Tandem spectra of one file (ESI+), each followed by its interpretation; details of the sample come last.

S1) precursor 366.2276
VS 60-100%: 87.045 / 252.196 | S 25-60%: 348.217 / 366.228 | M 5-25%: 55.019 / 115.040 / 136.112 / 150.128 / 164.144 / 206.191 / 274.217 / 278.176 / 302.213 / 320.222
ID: The ion is C20H32NO5+. Eluted at 567 s.
Assigned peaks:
- m/z 366.228 C20H32NO5+ (precursor)
- m/z 348.217 C20H30NO4+ (loss of H2O)
- m/z 302.213 C19H28NO2+ (loss of CH2O2 + H2O)
- m/z 278.176 C16H24NO3+ (loss of C4H8O2)
- m/z 274.217 C18H28NO+ (loss of C2H4O4)
- m/z 252.196 C15H26NO2+ (loss of C5H6O3)
- m/z 206.191 C14H24N+ (loss of C6H8O5)
- m/z 164.144 C11H18N+
- m/z 150.128 C10H16N+
- m/z 136.112 C9H14N+
- m/z 115.040 C5H7O3+
- m/z 87.045 C4H7O2+
- m/z 55.019 C3H3O+

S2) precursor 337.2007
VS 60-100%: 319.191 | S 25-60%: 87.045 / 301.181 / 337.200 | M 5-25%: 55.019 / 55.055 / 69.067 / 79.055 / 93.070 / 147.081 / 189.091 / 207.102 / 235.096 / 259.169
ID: The ion is C19H29O5+. Eluted at 586 s.
Assigned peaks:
- m/z 337.200 C19H29O5+ (precursor)
- m/z 319.191 C19H27O4+ (loss of H2O)
- m/z 301.181 C19H25O3+ (loss of 2 H2O)
- m/z 207.102 C12H15O3+ (loss of C7H14O2)
- m/z 189.091 C12H13O2+ (loss of C7H16O3)
- m/z 147.081 C10H11O+ (loss of C9H18O4)
- m/z 93.070 C7H9+
- m/z 87.045 C4H7O2+
- m/z 79.055 C6H7+
- m/z 55.055 C4H7+
- m/z 55.019 C3H3O+

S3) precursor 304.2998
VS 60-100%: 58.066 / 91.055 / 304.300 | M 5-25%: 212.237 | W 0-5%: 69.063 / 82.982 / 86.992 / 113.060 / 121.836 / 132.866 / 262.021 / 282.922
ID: Benzododecinium, CCCCCCCCCCCC[N+](C)(C)Cc1ccccc1 or a close isomer (C21H38N, [M]+). Eluted at 534 s.
Chance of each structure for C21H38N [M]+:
- Benzododecinium, CCCCCCCCCCCC[N+](C)(C)Cc1ccccc1: 0.96
- not listed: 0.04
Assigned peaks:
- m/z 304.300 C21H38N+ (precursor)
- m/z 91.055 C7H7+
- m/z 58.066 C3H8N+

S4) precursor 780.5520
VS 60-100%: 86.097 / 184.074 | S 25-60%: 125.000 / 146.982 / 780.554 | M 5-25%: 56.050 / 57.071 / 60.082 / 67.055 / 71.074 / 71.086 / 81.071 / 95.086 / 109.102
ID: The ion is C42H80NNaO8P+. Class: Glycerophospholipids. This ion alone may not settle the call. Eluted at 668 s.
Assigned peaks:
- m/z 780.554 C42H80NNaO8P+ (precursor)
- m/z 146.982 C2H5NaO4P+
- m/z 109.102 C8H13+
- m/z 95.086 C7H11+
- m/z 86.097 C5H12N+
- m/z 81.071 C6H9+
- m/z 71.086 C5H11+
- m/z 67.055 C5H7+
- m/z 60.082 C3H10N+
- m/z 57.071 C4H9+
- m/z 56.050 C3H6N+

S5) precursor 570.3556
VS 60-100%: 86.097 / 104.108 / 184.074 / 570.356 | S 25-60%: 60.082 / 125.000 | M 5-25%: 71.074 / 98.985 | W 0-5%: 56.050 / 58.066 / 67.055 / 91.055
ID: lysophosphatidylcholine; LPC 22:5; C30H52NO7P; [M+H]+. The chain is known only by its carbons and double bonds. Eluted at 630 s.
Assigned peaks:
- m/z 570.356 C30H53NO7P+ (precursor)
- m/z 184.074 C5H15NO4P+
- m/z 125.000 C2H6O4P+
- m/z 104.108 C5H14NO+
- m/z 98.985 H4O4P+
- m/z 86.097 C5H12N+
- m/z 60.082 C3H10N+

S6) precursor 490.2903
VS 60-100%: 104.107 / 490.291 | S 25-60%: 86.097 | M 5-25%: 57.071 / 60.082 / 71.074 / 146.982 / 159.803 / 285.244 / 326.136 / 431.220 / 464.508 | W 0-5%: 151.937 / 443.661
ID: [M+Na]+ of C22H46NO7P. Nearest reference: LPC 14:0; the fit is partial. The spectrum gives chain length, not branching or attachment site. Eluted at 546 s.
Assigned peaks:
- m/z 490.291 C22H46NNaO7P+ (precursor)
- m/z 431.220 C19H37NaO7P+ (loss of C3H9N)
- m/z 285.244 C17H33O3+
- m/z 146.982 C2H5NaO4P+
- m/z 104.107 C5H14NO+
- m/z 86.097 C5H12N+

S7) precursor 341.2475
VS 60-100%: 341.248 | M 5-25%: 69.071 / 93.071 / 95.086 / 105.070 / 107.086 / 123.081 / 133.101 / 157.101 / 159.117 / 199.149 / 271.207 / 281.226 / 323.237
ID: The ion is C23H33O2+. Eluted at 517 s.
Assigned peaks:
- m/z 341.248 C23H33O2+ (precursor)
- m/z 323.237 C23H31O+ (loss of H2O)
- m/z 271.207 C19H27O+ (loss of C4H6O)
- m/z 199.149 C15H19+ (loss of C8H14O2)
- m/z 157.101 C12H13+ (loss of C11H20O2)
- m/z 133.101 C10H13+
- m/z 123.081 C8H11O+
- m/z 107.086 C8H11+
- m/z 105.070 C8H9+
- m/z 95.086 C7H11+
- m/z 93.071 C7H9+
- m/z 69.071 C5H9+

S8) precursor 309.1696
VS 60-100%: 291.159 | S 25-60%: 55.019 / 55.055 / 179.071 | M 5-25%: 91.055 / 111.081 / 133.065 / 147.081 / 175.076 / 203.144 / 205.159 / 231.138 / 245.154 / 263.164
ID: The ion is C17H25O5+. Eluted at 532 s.
Assigned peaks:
- m/z 291.159 C17H23O4+ (loss of H2O)
- m/z 245.154 C16H21O2+ (loss of CH2O2 + H2O)
- m/z 231.138 C15H19O2+ (loss of C2H6O3)
- m/z 205.159 C14H21O+ (loss of C3H4O4)
- m/z 203.144 C14H19O+ (loss of C3H6O4)
- m/z 179.071 C10H11O3+ (loss of C7H14O2)
- m/z 175.076 C11H11O2+ (loss of C6H14O3)
- m/z 147.081 C10H11O+ (loss of C7H14O4)
- m/z 133.065 C9H9O+ (loss of C8H16O4)
- m/z 111.081 C7H11O+ (loss of C10H14O4)
- m/z 91.055 C7H7+
- m/z 55.055 C4H7+
- m/z 55.019 C3H3O+

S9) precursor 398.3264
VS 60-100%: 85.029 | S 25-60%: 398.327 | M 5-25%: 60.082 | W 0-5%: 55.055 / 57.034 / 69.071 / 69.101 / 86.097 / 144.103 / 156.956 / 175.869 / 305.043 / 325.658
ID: The ion is C23H44NO4+. Eluted at 539 s.
Assigned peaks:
- m/z 398.327 C23H44NO4+ (precursor)
- m/z 85.029 C4H5O2+
- m/z 69.071 C5H9+
- m/z 60.082 C3H10N+

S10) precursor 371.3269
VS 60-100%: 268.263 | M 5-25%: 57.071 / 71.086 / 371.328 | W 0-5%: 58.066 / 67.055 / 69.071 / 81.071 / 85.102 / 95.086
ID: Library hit: Myristamidopropyl betaine; C21H43N2O3; [M]+; CCCCCCCCCCCCCC(=O)NCCC[N+](C)(C)CC(=O)O. The spectrum does not place double bonds or branches. Eluted at 525 s.
Assigned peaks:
- m/z 371.328 C21H43N2O3+ (precursor)
- m/z 95.086 C7H11+
- m/z 85.102 C6H13+
- m/z 81.071 C6H9+
- m/z 71.086 C5H11+
- m/z 69.071 C5H9+
- m/z 67.055 C5H7+
- m/z 57.071 C4H9+

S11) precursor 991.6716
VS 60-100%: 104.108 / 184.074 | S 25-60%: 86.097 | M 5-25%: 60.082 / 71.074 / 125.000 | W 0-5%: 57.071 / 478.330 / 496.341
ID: The ion is C48H101N2O14P2+. Eluted at 647 s.
Assigned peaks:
- m/z 184.074 C5H15NO4P+
- m/z 125.000 C2H6O4P+
- m/z 104.108 C5H14NO+
- m/z 86.097 C5H12N+
- m/z 60.082 C3H10N+

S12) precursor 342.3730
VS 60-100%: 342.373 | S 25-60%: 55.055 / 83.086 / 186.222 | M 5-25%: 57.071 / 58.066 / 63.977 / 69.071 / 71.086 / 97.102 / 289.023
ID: The ion is C22H48NO+. Eluted at 523 s.
Assigned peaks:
- m/z 342.373 C22H48NO+ (precursor)
- m/z 186.222 C12H28N+ (loss of C10H20O)
- m/z 97.102 C7H13+
- m/z 83.086 C6H11+
- m/z 71.086 C5H11+
- m/z 69.071 C5H9+
- m/z 58.066 C3H8N+
- m/z 57.071 C4H9+
- m/z 55.055 C4H7+

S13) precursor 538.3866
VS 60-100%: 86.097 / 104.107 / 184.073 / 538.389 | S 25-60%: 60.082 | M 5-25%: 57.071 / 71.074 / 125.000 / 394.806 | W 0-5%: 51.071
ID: Lipid: LPC 19:0 (C27H56NO7P, [M+H]+). Eluted at 537 s.
Assigned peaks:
- m/z 538.389 C27H57NO7P+ (precursor)
- m/z 184.073 C5H15NO4P+
- m/z 125.000 C2H6O4P+
- m/z 104.107 C5H14NO+
- m/z 86.097 C5H12N+
- m/z 60.082 C3H10N+
- m/z 57.071 C4H9+

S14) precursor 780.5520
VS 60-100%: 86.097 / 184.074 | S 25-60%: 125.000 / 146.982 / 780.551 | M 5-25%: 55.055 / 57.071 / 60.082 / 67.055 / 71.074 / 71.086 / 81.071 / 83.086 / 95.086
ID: The ion is C42H80NNaO8P+. This ion alone may not settle the call. Eluted at 624 s.
Assigned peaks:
- m/z 780.551 C42H80NNaO8P+ (precursor)
- m/z 146.982 C2H5NaO4P+
- m/z 95.086 C7H11+
- m/z 86.097 C5H12N+
- m/z 83.086 C6H11+
- m/z 81.071 C6H9+
- m/z 71.086 C5H11+
- m/z 67.055 C5H7+
- m/z 60.082 C3H10N+
- m/z 57.071 C4H9+
- m/z 55.055 C4H7+

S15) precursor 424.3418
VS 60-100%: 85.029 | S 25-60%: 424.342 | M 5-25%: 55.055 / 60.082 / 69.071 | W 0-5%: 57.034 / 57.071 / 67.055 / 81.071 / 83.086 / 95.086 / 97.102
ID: The ion is C25H46NO4+. Eluted at 565 s.
Assigned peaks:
- m/z 424.342 C25H46NO4+ (precursor)
- m/z 85.029 C4H5O2+
- m/z 81.071 C6H9+
- m/z 69.071 C5H9+
- m/z 67.055 C5H7+
- m/z 60.082 C3H10N+
- m/z 55.055 C4H7+

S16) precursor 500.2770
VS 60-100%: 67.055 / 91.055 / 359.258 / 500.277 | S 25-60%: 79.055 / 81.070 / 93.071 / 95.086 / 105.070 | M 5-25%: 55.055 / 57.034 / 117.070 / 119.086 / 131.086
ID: [M+H]+ of LPE 20:5, C25H42NO7P (rule-based lipid annotation). The chain is known only by its carbons and double bonds. Eluted at 531 s.
Assigned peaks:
- m/z 500.277 C25H43NO7P+ (precursor)
- m/z 131.086 C10H11+
- m/z 119.086 C9H11+
- m/z 117.070 C9H9+
- m/z 105.070 C8H9+
- m/z 95.086 C7H11+
- m/z 93.071 C7H9+
- m/z 91.055 C7H7+
- m/z 81.070 C6H9+
- m/z 79.055 C6H7+
- m/z 67.055 C5H7+
- m/z 57.034 C3H5O+
- m/z 55.055 C4H7+

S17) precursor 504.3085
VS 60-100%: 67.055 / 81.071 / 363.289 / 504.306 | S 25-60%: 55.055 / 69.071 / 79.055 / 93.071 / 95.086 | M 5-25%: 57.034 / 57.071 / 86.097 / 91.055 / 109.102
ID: [M+H]+ of LPE 20:3, C25H46NO7P (rule-based lipid annotation). Double-bond position and branching are not determined. Eluted at 614 s.
Assigned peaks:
- m/z 504.306 C25H47NO7P+ (precursor)
- m/z 109.102 C8H13+
- m/z 95.086 C7H11+
- m/z 93.071 C7H9+
- m/z 91.055 C7H7+
- m/z 81.071 C6H9+
- m/z 79.055 C6H7+
- m/z 69.071 C5H9+
- m/z 67.055 C5H7+
- m/z 57.071 C4H9+
- m/z 57.034 C3H5O+
- m/z 55.055 C4H7+

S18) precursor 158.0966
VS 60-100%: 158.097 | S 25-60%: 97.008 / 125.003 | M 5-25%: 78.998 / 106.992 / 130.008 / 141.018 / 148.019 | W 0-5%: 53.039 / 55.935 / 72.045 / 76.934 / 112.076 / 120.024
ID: No annotation. Eluted at 547 s.

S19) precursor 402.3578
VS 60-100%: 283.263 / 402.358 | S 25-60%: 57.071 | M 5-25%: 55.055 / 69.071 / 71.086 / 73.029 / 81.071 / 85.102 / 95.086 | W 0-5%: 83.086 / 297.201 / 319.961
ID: The ion is C23H48NO4+. Eluted at 583 s.
Assigned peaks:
- m/z 402.358 C23H48NO4+ (precursor)
- m/z 283.263 C18H35O2+ (loss of C5H13NO2)
- m/z 95.086 C7H11+
- m/z 85.102 C6H13+
- m/z 83.086 C6H11+
- m/z 81.071 C6H9+
- m/z 73.029 C3H5O2+
- m/z 71.086 C5H11+
- m/z 69.071 C5H9+
- m/z 57.071 C4H9+
- m/z 55.055 C4H7+

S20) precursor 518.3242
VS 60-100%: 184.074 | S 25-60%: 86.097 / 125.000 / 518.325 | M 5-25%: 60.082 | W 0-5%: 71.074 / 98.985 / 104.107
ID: Fragments are those of a lysophosphatidylcholine. Mass fits LPC 18:3, C26H48NO7P, as [M+H]+. The chain is known only by its carbons and double bonds. Eluted at 540 s.
Assigned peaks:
- m/z 518.325 C26H49NO7P+ (precursor)
- m/z 184.074 C5H15NO4P+
- m/z 125.000 C2H6O4P+
- m/z 104.107 C5H14NO+
- m/z 86.097 C5H12N+
- m/z 60.082 C3H10N+

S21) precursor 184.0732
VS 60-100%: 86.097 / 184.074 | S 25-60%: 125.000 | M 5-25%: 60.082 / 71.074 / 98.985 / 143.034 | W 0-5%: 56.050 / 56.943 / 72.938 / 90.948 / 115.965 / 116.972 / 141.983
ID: The ion is C5H15NO4P+. Possibly formed in the source. Eluted at 592 s.
Assigned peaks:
- m/z 184.074 C5H15NO4P+ (precursor)
- m/z 125.000 C2H6O4P+ (loss of C3H9N)
- m/z 98.985 H4O4P+ (loss of C5H11N)
- m/z 86.097 C5H12N+ (loss of H3PO4)
- m/z 60.082 C3H10N+ (loss of C2H5O4P)
- m/z 56.050 C3H6N+ (loss of C2H9O4P)

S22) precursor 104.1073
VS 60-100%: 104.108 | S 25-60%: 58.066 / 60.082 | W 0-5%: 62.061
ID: The ion is C5H14NO+. Class: Organonitrogen compounds. Possibly formed in the source. Eluted at 653 s.
Assigned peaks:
- m/z 104.108 C5H14NO+ (precursor)
- m/z 62.061 C2H8NO+ (loss of C3H6)
- m/z 60.082 C3H10N+ (loss of C2H4O)
- m/z 58.066 C3H8N+ (loss of C2H6O)

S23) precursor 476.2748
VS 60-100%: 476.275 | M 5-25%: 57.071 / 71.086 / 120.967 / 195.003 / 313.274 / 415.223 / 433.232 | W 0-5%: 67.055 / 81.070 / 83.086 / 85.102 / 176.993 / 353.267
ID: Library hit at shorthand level: LPE 16:0 | C21H44NO7P | [M+Na]+. Branching and the place of the chain on the backbone are not determined. Eluted at 628 s.
Assigned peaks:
- m/z 476.275 C21H44NNaO7P+ (precursor)
- m/z 415.223 C19H37NaO6P+ (loss of C2H7NO)
- m/z 353.267 C19H38NaO4+ (loss of C2H6NO3P)
- m/z 313.274 C19H37O3+ (loss of C2H7NNaO4P)
- m/z 176.993 C3H7NaO5P+
- m/z 85.102 C6H13+
- m/z 83.086 C6H11+
- m/z 81.070 C6H9+
- m/z 71.086 C5H11+
- m/z 67.055 C5H7+
- m/z 57.071 C4H9+

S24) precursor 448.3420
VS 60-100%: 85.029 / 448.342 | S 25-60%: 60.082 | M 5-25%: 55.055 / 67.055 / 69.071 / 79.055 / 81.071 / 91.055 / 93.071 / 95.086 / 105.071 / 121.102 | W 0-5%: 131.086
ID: C27H45NO4, seen as [M+H]+: CAR 20:4. The chain is known only by its carbons and double bonds. Eluted at 563 s.
Assigned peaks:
- m/z 448.342 C27H46NO4+ (precursor)
- m/z 131.086 C10H11+
- m/z 121.102 C9H13+
- m/z 105.071 C8H9+
- m/z 95.086 C7H11+
- m/z 93.071 C7H9+
- m/z 91.055 C7H7+
- m/z 85.029 C4H5O2+
- m/z 81.071 C6H9+
- m/z 79.055 C6H7+
- m/z 69.071 C5H9+
- m/z 67.055 C5H7+
- m/z 60.082 C3H10N+
- m/z 55.055 C4H7+

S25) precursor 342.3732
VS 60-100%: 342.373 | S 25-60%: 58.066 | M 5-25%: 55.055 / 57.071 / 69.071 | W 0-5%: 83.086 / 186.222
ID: The ion is C22H48NO+. Eluted at 550 s.
Assigned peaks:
- m/z 342.373 C22H48NO+ (precursor)
- m/z 186.222 C12H28N+ (loss of C10H20O)
- m/z 83.086 C6H11+
- m/z 69.071 C5H9+
- m/z 58.066 C3H8N+
- m/z 57.071 C4H9+
- m/z 55.055 C4H7+

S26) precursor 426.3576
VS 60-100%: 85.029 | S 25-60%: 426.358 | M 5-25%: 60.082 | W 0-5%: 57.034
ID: The ion is C25H48NO4+. Class: Fatty Acyls. Eluted at 615 s.
Assigned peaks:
- m/z 426.358 C25H48NO4+ (precursor)
- m/z 85.029 C4H5O2+
- m/z 60.082 C3H10N+
- m/z 57.034 C3H5O+

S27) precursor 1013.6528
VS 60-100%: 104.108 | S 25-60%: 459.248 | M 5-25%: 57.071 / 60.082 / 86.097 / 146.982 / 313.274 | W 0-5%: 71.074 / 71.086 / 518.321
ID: The ion is C48H100N2NaO14P2+. Eluted at 651 s.
Assigned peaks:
- m/z 146.982 C2H5NaO4P+
- m/z 104.108 C5H14NO+
- m/z 86.097 C5H12N+
- m/z 71.086 C5H11+
- m/z 60.082 C3H10N+
- m/z 57.071 C4H9+

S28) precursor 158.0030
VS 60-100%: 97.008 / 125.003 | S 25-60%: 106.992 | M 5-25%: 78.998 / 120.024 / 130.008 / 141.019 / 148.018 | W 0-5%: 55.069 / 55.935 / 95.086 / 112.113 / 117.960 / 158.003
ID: Unknown. Eluted at 572 s.

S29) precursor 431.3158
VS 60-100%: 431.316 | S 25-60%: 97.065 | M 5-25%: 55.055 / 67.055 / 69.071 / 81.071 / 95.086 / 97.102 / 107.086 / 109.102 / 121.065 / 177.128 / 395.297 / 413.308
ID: [M+H]+ of C27H42O4: CC(CCCC(C)C1CCC2C3C(O)CC4=CC(=O)CCC4(C)C3CCC12C)C(=O)O. Eluted at 637 s.
Chance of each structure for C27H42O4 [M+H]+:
- CC(CCCC(C)C1CCC2C3C(O)CC4=CC(=O)CCC4(C)C3CCC12C)C(=O)O: 0.92
- not listed: 0.08
Assigned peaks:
- m/z 431.316 C27H43O4+ (precursor)
- m/z 413.308 C27H41O3+ (loss of H2O)
- m/z 395.297 C27H39O2+ (loss of 2 H2O)
- m/z 177.128 C12H17O+
- m/z 121.065 C8H9O+
- m/z 109.102 C8H13+
- m/z 107.086 C8H11+
- m/z 97.102 C7H13+
- m/z 97.065 C6H9O+
- m/z 95.086 C7H11+
- m/z 81.071 C6H9+
- m/z 69.071 C5H9+
- m/z 67.055 C5H7+
- m/z 55.055 C4H7+

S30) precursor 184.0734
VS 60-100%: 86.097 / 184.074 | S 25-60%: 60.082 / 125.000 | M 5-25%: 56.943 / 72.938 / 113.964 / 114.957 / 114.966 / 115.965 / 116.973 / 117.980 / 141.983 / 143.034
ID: The ion is C5H15NO4P+. Possibly formed in the source. Eluted at 661 s.
Assigned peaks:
- m/z 184.074 C5H15NO4P+ (precursor)
- m/z 125.000 C2H6O4P+ (loss of C3H9N)
- m/z 86.097 C5H12N+ (loss of H3PO4)
- m/z 60.082 C3H10N+ (loss of C2H5O4P)

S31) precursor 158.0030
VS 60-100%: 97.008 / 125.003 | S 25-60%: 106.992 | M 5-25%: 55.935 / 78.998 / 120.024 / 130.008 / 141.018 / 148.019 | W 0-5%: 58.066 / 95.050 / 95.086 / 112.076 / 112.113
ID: No annotation. Eluted at 584 s.

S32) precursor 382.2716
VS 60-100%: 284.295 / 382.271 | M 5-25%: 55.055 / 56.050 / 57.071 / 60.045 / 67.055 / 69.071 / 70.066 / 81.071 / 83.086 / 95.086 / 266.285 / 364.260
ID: C18H40NO5P, [M+H]+: SPBP 18:0;O2 or an isomer (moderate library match). Eluted at 548 s.
Assigned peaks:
- m/z 382.271 C18H41NO5P+ (precursor)
- m/z 284.295 C18H38NO+ (loss of H3PO4)
- m/z 95.086 C7H11+
- m/z 81.071 C6H9+
- m/z 60.045 C2H6NO+

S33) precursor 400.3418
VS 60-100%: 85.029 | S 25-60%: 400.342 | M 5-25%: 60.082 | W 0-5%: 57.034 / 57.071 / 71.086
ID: The ion is C23H46NO4+. Eluted at 594 s.
Assigned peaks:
- m/z 400.342 C23H46NO4+ (precursor)
- m/z 85.029 C4H5O2+
- m/z 60.082 C3H10N+
- m/z 57.034 C3H5O+

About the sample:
Source: Mus musculus
Mass spectrometer: Q Exactive
Preparation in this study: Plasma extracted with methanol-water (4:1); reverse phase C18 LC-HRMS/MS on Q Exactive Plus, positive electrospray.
Run details: material: blood plasma; method: C18 positive, Q Exactive Plus; health: healthy; treatment: control diet; extract: methanol-water (4:1); strain: C57Bl/6j
Data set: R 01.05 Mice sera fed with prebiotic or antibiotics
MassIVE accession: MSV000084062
